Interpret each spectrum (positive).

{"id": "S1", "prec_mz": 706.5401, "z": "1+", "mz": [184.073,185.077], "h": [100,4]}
[M+H]+ of PC 30:0, C38H76NO8P (rule-based lipid annotation). Sum composition; the individual chains are not resolved.
Fragment ions: 184.073: C5H15NO4P+

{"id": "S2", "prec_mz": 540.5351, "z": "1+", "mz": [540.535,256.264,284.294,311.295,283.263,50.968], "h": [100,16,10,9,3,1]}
Composition C34H70NO3+; not identified further. Estimated probability 0.99.
Fragment ions: 540.535: C34H70NO3+ precursor; 311.295: C20H39O2+; 284.294: C18H38NO+; 283.263: C18H35O2+; 256.264: C16H34NO+

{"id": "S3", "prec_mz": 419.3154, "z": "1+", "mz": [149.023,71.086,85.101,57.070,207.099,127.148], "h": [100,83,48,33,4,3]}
Formula only (level 4): C26H42O4, [M+H]+.
Fragment ions: 149.023: C8H5O3+; 85.101: C6H13+; 71.086: C5H11+; 57.070: C4H9+

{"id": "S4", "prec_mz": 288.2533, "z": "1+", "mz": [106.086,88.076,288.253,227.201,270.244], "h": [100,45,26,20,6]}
Lauryl diethanolamide, CCCCCCCCCCCC(=O)N(CCO)CCO or a close isomer (C16H33NO3, [M+H]+). Estimated probability 0.99.
Fragment ions: 288.253: C16H34NO3+ precursor; 270.244: C16H32NO2+; 227.201: C14H27O2+; 106.086: C4H12NO2+; 88.076: C4H10NO+
Chance of each structure for C16H33NO3 [M+H]+: Lauryl diethanolamide, CCCCCCCCCCCC(=O)N(CCO)CCO (0.16); none of these (0.84)

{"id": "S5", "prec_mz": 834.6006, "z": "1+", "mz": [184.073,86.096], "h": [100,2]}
phosphatidylcholine; PC 40:6; C48H84NO8P; [M+H]+.
Fragment ions: 184.073: C5H15NO4P+

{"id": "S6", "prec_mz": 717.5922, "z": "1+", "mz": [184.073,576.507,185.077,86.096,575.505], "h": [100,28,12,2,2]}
SM 35:1;O2, C40H81N2O6P, [M+H]+; sphingomyelin by its class-specific fragments. Only the total of carbons and double bonds is known.
Fragment ions: 184.073: C5H15NO4P+

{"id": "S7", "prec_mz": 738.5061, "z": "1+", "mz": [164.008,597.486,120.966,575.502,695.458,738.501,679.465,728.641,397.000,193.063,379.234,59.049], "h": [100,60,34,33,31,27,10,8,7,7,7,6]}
Likely formula C39H74NO8P ([M+Na]+, ion C39H74NNaO8P+). Class: Glycerophospholipids. Estimated probability 0.93.
Fragment ions: 738.501: C39H74NNaO8P+ precursor; 597.486: C37H66NaO4+; 164.008: C2H8NNaO4P+; 59.049: C3H7O+

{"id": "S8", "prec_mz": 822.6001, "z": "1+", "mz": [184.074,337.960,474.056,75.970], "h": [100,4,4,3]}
Likely formula C47H84NO8P ([M+H]+, ion C47H85NO8P+). Estimated probability 0.93.
Fragment ions: 184.074: C5H15NO4P+

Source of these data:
Organism or sample type: Homo sapiens
Instrument: Thermo Q Exactive Orbitrap
Run details: strain: 22Rv1; genotype: THEM6 knockout 1 (CRISPR); material: prostate cancer cells; extract: butanol-methanol 1:1; condition: 22rv1_T6_KO1; chromatography: Reversed phase; Acquity CSH C18 (100 x 2.1mm, 1.7um)
Dataset: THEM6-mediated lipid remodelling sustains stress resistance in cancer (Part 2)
